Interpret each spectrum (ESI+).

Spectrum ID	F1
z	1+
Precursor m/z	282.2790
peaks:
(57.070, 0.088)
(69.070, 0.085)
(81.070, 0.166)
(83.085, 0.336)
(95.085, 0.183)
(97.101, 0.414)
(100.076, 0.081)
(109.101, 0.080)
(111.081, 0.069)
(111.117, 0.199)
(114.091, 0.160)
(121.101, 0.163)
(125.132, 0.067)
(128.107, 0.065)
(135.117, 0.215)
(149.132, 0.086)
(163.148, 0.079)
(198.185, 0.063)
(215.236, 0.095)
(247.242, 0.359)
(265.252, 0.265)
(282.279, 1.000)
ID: FA 18:1 amide, C18H35NO, [M+H]+ (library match). Eluted at 125 s.
Annotated peaks: m/z 282.279 precursor | m/z 265.252 C18H33O+ | m/z 247.242 C18H31+ | m/z 149.132 C11H17+ | m/z 135.117 C10H15+ | m/z 128.107 C7H14NO+ | m/z 125.132 C9H17+ | m/z 121.101 C9H13+ | m/z 114.091 C6H12NO+ | m/z 111.117 C8H15+ | m/z 111.081 C7H11O+ | m/z 109.101 C8H13+ | m/z 100.076 C5H10NO+ | m/z 97.101 C7H13+ | m/z 95.085 C7H11+ | m/z 83.085 C6H11+ | m/z 81.070 C6H9+ | m/z 69.070 C5H9+ | m/z 57.070 C4H9+

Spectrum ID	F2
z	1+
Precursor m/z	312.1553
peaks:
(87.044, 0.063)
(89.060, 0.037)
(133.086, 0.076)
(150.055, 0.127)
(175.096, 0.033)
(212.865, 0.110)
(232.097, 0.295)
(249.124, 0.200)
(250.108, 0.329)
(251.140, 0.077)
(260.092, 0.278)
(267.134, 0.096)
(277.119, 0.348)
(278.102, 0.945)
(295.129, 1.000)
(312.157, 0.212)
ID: Likely formula C14H18N2O5 ([M+NH4]+, ion C14H22N3O5+). Eluted at 133 s.
Annotated peaks: m/z 312.157 precursor | m/z 295.129 C14H19N2O5+ | m/z 277.119 C14H17N2O4+ | m/z 267.134 C13H19N2O4+ | m/z 251.140 C13H19N2O3+ | m/z 250.108 C13H16NO4+ | m/z 249.124 C13H17N2O3+ | m/z 232.097 C13H14NO3+ | m/z 150.055 C8H8NO2+ | m/z 133.086 C6H13O3+ | m/z 87.044 C4H7O2+
Possible structures for C14H18N2O5 [M+NH4]+ (probability): NC(=O)CCC(C(=O)O)N1C(=O)C2C3CCC(C3)C2C1=O, p=18% | NC(=O)C(CCC(=O)O)N1C(=O)C2C3CCC(C3)C2C1=O, p=3% | none of these, p=79%

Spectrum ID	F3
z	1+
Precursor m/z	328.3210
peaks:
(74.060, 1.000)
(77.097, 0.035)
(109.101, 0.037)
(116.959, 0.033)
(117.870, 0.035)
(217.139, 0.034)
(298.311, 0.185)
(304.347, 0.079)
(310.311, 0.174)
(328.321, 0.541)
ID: Ion formula C20H42NO2+; adduct and structure open. Eluted at 133 s.
Annotated peaks: m/z 328.321 precursor | m/z 310.311 C20H40NO+ | m/z 298.311 C19H40NO+ | m/z 74.060 C3H8NO+

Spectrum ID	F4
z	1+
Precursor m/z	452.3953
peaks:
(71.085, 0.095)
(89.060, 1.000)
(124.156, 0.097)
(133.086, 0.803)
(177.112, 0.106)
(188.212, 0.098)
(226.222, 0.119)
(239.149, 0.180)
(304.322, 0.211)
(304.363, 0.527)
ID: Likely formula C24H50O6 ([M+NH4]+, ion C24H54NO6+). Eluted at 134 s.
Annotated peaks: m/z 239.149 C10H23O6+ | m/z 71.085 C5H11+
Possible structures for C24H50O6 [M+NH4]+ (probability): CCCCCCCCCCCCCCOCCOCCOCCOCCOCCO, p=30% | CCCCCCCCCCCCC(C)OCCOCCOCCOCCOCCO (in silico), p=6% | CCCCCCCCCCCC(CC)OCCOCCOCCOCCOCCO (in silico), p=3% | none of these, p=61%

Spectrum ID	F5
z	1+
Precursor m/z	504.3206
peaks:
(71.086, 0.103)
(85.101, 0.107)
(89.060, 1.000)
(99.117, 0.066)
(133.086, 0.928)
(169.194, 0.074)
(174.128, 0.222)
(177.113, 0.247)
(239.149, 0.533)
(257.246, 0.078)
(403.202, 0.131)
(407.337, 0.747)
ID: Ion formula C22H50NO9S+; adduct and structure open. Eluted at 135 s.
Annotated peaks: m/z 407.337 C22H47O6+ | m/z 239.149 C10H23O6+ | m/z 177.113 C8H17O4+ | m/z 174.128 C12H16N+ | m/z 169.194 C12H25+ | m/z 133.086 C6H13O3+ | m/z 99.117 C7H15+ | m/z 89.060 C4H9O2+ | m/z 85.101 C6H13+ | m/z 71.086 C5H11+

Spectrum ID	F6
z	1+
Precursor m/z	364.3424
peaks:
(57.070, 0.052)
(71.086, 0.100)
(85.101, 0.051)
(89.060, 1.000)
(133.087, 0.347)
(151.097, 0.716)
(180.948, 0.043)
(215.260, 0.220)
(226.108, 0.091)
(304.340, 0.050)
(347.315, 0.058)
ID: Likely formula C20H42O4 ([M+NH4]+, ion C20H46NO4+). Eluted at 137 s.
Annotated peaks: m/z 347.315 C20H43O4+ | m/z 151.097 C6H15O4+ | m/z 85.101 C6H13+ | m/z 71.086 C5H11+ | m/z 57.070 C4H9+
Possible structures for C20H42O4 [M+NH4]+ (probability): 2-[2-(2-tetradecoxyethoxy)ethoxy]ethanol, CCCCCCCCCCCCCCOCCOCCOCCO, p=59% | none of these, p=41%

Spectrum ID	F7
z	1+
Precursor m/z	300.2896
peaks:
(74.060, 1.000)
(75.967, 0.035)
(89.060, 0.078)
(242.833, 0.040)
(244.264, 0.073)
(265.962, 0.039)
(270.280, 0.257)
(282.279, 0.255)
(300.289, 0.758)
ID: Likely formula C18H37NO2 ([M+H]+, ion C18H38NO2+). Eluted at 138 s.
Annotated peaks: m/z 300.289 precursor | m/z 282.279 C18H36NO+ | m/z 270.280 C17H36NO+ | m/z 244.264 C15H34NO+ | m/z 74.060 C3H8NO+

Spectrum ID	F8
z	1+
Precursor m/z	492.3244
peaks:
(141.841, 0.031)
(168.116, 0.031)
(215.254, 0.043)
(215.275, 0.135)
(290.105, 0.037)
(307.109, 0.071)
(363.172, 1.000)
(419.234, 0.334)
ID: Ion formula C28H47NO4P+; adduct and structure open. Another ion of the same compound would help confirm this. Eluted at 143 s.
Annotated peaks: m/z 419.234 C24H36O4P+ | m/z 363.172 C20H28O4P+ | m/z 307.109 C16H20O4P+

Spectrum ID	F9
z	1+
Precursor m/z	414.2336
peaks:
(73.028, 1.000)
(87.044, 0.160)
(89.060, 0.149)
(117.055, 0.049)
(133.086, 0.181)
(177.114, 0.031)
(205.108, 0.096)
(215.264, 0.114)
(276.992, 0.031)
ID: Likely formula C17H32O10 ([M+NH4]+, ion C17H36NO10+). Eluted at 144 s.
Annotated peaks: m/z 205.108 C9H17O5+ | m/z 133.086 C6H13O3+ | m/z 117.055 C5H9O3+ | m/z 89.060 C4H9O2+ | m/z 87.044 C4H7O2+ | m/z 73.028 C3H5O2+

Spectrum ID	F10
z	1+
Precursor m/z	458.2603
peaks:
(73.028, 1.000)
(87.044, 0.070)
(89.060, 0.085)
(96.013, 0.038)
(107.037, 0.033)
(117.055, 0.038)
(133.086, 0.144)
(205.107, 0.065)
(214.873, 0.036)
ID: Likely formula C19H36O11 ([M+NH4]+, ion C19H40NO11+). Eluted at 145 s.
Annotated peaks: m/z 205.107 C9H17O5+ | m/z 133.086 C6H13O3+ | m/z 89.060 C4H9O2+ | m/z 87.044 C4H7O2+ | m/z 73.028 C3H5O2+

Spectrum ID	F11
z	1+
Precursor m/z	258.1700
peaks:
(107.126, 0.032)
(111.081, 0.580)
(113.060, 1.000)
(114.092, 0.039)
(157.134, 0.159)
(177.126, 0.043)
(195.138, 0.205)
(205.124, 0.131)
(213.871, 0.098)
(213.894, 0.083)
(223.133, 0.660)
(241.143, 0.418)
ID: Ion formula C13H24NO4+; adduct and structure open. Class: Lactones. Eluted at 146 s.
Annotated peaks: m/z 241.143 C13H21O4+ | m/z 223.133 C13H19O3+ | m/z 195.138 C12H19O2+ | m/z 113.060 C6H9O2+ | m/z 111.081 C7H11O+

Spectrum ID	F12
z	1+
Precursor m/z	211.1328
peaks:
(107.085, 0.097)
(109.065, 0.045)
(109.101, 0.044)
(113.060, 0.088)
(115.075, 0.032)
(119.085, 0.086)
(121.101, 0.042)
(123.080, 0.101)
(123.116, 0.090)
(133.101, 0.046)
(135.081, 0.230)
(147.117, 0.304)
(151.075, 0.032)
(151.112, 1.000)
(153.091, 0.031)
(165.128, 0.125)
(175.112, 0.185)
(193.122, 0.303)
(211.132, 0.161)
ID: Likely formula C12H18O3 ([M+H]+, ion C12H19O3+). Eluted at 148 s.
Annotated peaks: m/z 211.132 precursor | m/z 193.122 C12H17O2+ | m/z 175.112 C12H15O+ | m/z 165.128 C11H17O+ | m/z 151.112 C10H15O+ | m/z 147.117 C11H15+ | m/z 135.081 C9H11O+ | m/z 133.101 C10H13+ | m/z 123.116 C9H15+ | m/z 123.080 C8H11O+ | m/z 121.101 C9H13+ | m/z 119.085 C9H11+ | m/z 113.060 C6H9O2+ | m/z 109.101 C8H13+ | m/z 109.065 C7H9O+ | m/z 107.085 C8H11+

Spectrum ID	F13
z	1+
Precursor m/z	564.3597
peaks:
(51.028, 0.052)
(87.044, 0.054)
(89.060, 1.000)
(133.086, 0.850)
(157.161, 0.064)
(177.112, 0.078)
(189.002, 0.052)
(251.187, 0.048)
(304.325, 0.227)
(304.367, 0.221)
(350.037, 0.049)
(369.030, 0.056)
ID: dodecaethylene glycol, OCCOCCOCCOCCOCCOCCOCCOCCOCCOCCOCCOCCO; C24H50O13, [M+NH4]+. No standard was run. Eluted at 150 s.
Annotated peaks: m/z 251.187 C12H27O5+ | m/z 189.002 C6H5O7+ | m/z 177.112 C8H17O4+ | m/z 133.086 C6H13O3+ | m/z 89.060 C4H9O2+ | m/z 87.044 C4H7O2+
Possible structures for C24H50O13 [M+NH4]+ (probability): dodecaethylene glycol, OCCOCCOCCOCCOCCOCCOCCOCCOCCOCCOCCOCCO, p=93% | none of these, p=7%

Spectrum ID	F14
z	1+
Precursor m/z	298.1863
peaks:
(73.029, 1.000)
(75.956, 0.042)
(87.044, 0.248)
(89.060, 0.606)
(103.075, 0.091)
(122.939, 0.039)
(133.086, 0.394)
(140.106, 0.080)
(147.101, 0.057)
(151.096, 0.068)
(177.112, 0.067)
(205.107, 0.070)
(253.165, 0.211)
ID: Ion formula C12H28NO7+; adduct and structure open. Eluted at 151 s.
Annotated peaks: m/z 253.165 C11H25O6+ | m/z 205.107 C9H17O5+ | m/z 177.112 C8H17O4+ | m/z 151.096 C6H15O4+ | m/z 147.101 C7H15O3+ | m/z 133.086 C6H13O3+ | m/z 103.075 C5H11O2+ | m/z 89.060 C4H9O2+ | m/z 87.044 C4H7O2+ | m/z 73.029 C3H5O2+

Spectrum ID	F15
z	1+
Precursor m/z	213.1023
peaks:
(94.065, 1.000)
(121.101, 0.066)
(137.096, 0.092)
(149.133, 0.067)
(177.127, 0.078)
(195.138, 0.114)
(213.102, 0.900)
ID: 1,3-Diphenylurea, O=C(Nc1ccccc1)Nc1ccccc1; C13H12N2O, [M+H]+. No standard was run. Eluted at 151 s.
Annotated peaks: m/z 213.102 precursor | m/z 94.065 C6H8N+
Possible structures for C13H12N2O [M+H]+ (probability): 1,3-Diphenylurea, O=C(Nc1ccccc1)Nc1ccccc1, p=100% | none of these, p=0%

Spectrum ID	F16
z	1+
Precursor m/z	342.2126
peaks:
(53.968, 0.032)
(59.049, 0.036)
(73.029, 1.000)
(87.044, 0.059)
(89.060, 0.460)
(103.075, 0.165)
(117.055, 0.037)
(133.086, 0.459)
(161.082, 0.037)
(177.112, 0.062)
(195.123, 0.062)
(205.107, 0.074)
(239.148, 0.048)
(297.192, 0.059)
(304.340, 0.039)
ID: Likely formula C14H28O8 ([M+NH4]+, ion C14H32NO8+). Eluted at 151 s.
Annotated peaks: m/z 297.192 C13H29O7+ | m/z 239.148 C10H23O6+ | m/z 195.123 C8H19O5+ | m/z 177.112 C8H17O4+ | m/z 133.086 C6H13O3+ | m/z 103.075 C5H11O2+ | m/z 89.060 C4H9O2+ | m/z 87.044 C4H7O2+ | m/z 73.029 C3H5O2+
Possible structures for C14H28O8 [M+NH4]+ (probability): COCCOCCOCCOCCOCCOCCOC=O, p=17% | none of these, p=83%

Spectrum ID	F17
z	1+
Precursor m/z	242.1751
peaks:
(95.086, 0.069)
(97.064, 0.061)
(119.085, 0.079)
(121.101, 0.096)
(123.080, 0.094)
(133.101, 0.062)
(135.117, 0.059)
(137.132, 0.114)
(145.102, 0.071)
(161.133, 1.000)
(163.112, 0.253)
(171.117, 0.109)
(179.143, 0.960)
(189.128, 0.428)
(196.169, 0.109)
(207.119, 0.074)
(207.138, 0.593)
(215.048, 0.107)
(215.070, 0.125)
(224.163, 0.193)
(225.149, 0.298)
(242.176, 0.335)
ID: Ion formula C13H24NO3+; adduct and structure open. Eluted at 152 s.
Annotated peaks: m/z 242.176 precursor | m/z 225.149 C13H21O3+ | m/z 207.138 C13H19O2+ | m/z 196.169 C12H22NO+ | m/z 189.128 C13H17O+ | m/z 179.143 C12H19O+ | m/z 171.117 C13H15+ | m/z 163.112 C11H15O+ | m/z 161.133 C12H17+ | m/z 145.102 C11H13+ | m/z 137.132 C10H17+ | m/z 135.117 C10H15+ | m/z 133.101 C10H13+ | m/z 123.080 C8H11O+ | m/z 121.101 C9H13+ | m/z 119.085 C9H11+ | m/z 97.064 C6H9O+ | m/z 95.086 C7H11+

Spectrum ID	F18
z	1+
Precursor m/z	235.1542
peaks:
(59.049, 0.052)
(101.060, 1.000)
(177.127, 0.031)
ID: Likely formula C11H22O5 ([M+H]+, ion C11H23O5+). Eluted at 152 s.
Annotated peaks: m/z 101.060 C5H9O2+ | m/z 59.049 C3H7O+

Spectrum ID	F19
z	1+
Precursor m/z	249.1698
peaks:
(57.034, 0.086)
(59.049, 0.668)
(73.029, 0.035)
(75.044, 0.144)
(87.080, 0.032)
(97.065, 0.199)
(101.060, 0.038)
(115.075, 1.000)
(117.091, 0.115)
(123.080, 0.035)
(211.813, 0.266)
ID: Likely formula C12H24O5 ([M+H]+, ion C12H25O5+). Eluted at 152 s.
Annotated peaks: m/z 117.091 C6H13O2+ | m/z 115.075 C6H11O2+ | m/z 97.065 C6H9O+ | m/z 75.044 C3H7O2+ | m/z 59.049 C3H7O+ | m/z 57.034 C3H5O+

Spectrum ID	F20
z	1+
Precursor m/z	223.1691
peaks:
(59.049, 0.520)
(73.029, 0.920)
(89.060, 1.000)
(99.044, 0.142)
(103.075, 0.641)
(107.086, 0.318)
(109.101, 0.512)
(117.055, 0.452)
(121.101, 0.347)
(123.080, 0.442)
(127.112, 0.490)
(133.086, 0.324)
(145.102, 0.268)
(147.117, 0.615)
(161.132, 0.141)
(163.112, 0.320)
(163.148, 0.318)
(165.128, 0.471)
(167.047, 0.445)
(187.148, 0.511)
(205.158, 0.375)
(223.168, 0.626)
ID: Likely formula C14H22O2 ([M+H]+, ion C14H23O2+). Eluted at 154 s.
Annotated peaks: m/z 223.168 precursor | m/z 205.158 C14H21O+ | m/z 187.148 C14H19+ | m/z 165.128 C11H17O+ | m/z 163.148 C12H19+ | m/z 163.112 C11H15O+ | m/z 161.132 C12H17+ | m/z 147.117 C11H15+ | m/z 145.102 C11H13+ | m/z 127.112 C8H15O+ | m/z 123.080 C8H11O+ | m/z 121.101 C9H13+ | m/z 109.101 C8H13+ | m/z 107.086 C8H11+ | m/z 103.075 C5H11O2+ | m/z 99.044 C5H7O2+ | m/z 73.029 C3H5O2+ | m/z 59.049 C3H7O+

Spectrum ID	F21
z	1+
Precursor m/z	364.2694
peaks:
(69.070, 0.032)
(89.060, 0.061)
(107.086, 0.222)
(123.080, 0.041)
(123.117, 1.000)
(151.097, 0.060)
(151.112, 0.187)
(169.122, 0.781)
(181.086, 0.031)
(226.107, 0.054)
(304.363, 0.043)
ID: Formula only (level 4): C18H34O6, [M+NH4]+. Eluted at 154 s.
Annotated peaks: m/z 169.122 C10H17O2+ | m/z 151.112 C10H15O+ | m/z 151.097 C6H15O4+ | m/z 123.117 C9H15+ | m/z 123.080 C8H11O+ | m/z 107.086 C8H11+ | m/z 89.060 C4H9O2+

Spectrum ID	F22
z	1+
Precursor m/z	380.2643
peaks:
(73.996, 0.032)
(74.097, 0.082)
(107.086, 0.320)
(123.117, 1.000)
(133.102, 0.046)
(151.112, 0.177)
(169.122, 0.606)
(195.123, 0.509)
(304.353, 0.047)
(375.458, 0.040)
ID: Formula only (level 4): ion C18H38NO7+; adduct uncertain. Eluted at 155 s.
Annotated peaks: m/z 195.123 C8H19O5+ | m/z 169.122 C10H17O2+ | m/z 151.112 C10H15O+ | m/z 133.102 C10H13+ | m/z 123.117 C9H15+ | m/z 107.086 C8H11+

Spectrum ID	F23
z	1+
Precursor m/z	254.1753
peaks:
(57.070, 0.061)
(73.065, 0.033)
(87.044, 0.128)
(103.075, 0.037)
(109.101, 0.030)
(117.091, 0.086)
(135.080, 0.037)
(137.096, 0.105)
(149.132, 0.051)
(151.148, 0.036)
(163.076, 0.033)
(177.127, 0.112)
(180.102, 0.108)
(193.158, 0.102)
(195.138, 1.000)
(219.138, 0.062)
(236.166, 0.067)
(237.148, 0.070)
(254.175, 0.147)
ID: Ion formula C14H24NO3+; adduct and structure open. Eluted at 155 s.
Annotated peaks: m/z 254.175 precursor | m/z 237.148 C14H21O3+ | m/z 219.138 C14H19O2+ | m/z 195.138 C12H19O2+ | m/z 193.158 C13H21O+ | m/z 180.102 C10H14NO2+ | m/z 177.127 C12H17O+ | m/z 149.132 C11H17+ | m/z 137.096 C9H13O+ | m/z 117.091 C6H13O2+ | m/z 87.044 C4H7O2+ | m/z 57.070 C4H9+

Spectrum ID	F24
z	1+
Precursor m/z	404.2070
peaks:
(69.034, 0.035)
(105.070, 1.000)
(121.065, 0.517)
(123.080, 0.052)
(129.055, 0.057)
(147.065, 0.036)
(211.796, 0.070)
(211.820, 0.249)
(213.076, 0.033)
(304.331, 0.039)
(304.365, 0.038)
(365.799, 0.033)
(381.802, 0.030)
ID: Likely formula C22H26O6 ([M+NH4]+, ion C22H30NO6+). Eluted at 157 s.
Annotated peaks: m/z 129.055 C6H9O3+ | m/z 123.080 C8H11O+ | m/z 121.065 C8H9O+ | m/z 105.070 C8H9+
Possible structures for C22H26O6 [M+NH4]+ (probability): Cc1ccc(C2OC3COC(c4ccc(C)cc4)OC3C(C(O)CO)O2)cc1, p=47% | Cc1ccc(C2OCC(C(O)C(O)C3COC(c4ccc(C)cc4)O3)O2)cc1, p=9% | Cc1ccccc1C1OC2COC(c3ccccc3C)OC2C(C(O)CO)O1, p=4% | Cc1ccc(C2OCC(C3OC(c4ccc(C)cc4)OC3C(O)CO)O2)cc1, p=3% | none of these, p=37%

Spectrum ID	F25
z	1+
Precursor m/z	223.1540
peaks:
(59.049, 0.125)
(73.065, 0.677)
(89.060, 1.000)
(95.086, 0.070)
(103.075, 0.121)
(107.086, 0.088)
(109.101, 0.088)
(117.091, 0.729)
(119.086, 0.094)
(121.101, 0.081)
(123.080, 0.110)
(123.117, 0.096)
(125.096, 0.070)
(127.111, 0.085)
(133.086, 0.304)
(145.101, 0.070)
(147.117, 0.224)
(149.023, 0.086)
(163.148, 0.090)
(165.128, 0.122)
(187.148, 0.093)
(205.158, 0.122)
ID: Likely formula C10H22O5 ([M+H]+, ion C10H23O5+). Class: Organooxygen compounds. Eluted at 157 s.
Annotated peaks: m/z 133.086 C6H13O3+ | m/z 127.111 C8H15O+ | m/z 125.096 C8H13O+ | m/z 123.117 C9H15+ | m/z 123.080 C8H11O+ | m/z 121.101 C9H13+ | m/z 119.086 C9H11+ | m/z 117.091 C6H13O2+ | m/z 109.101 C8H13+ | m/z 107.086 C8H11+ | m/z 103.075 C5H11O2+ | m/z 95.086 C7H11+ | m/z 89.060 C4H9O2+ | m/z 73.065 C4H9O+ | m/z 59.049 C3H7O+
Possible structures for C10H22O5 [M+H]+ (probability): 3,6,9,12-Tetraoxatetradecan-1-ol, CCOCCOCCOCCOCCO, p=32% | none of these, p=68%

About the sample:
Sample origin: Komagataella phaffii
Mass spectrometer: Q Exactive HF
Method: 2D HILIC-RP LC-MS/MS, positive mode, Q Exactive HF, data-dependent
Material: yeast cells lipid extract
Project: Komagataella phaffii lipids 2D RP HILIC
Keywords: yeast, RP, HILIC, lipids
Accession: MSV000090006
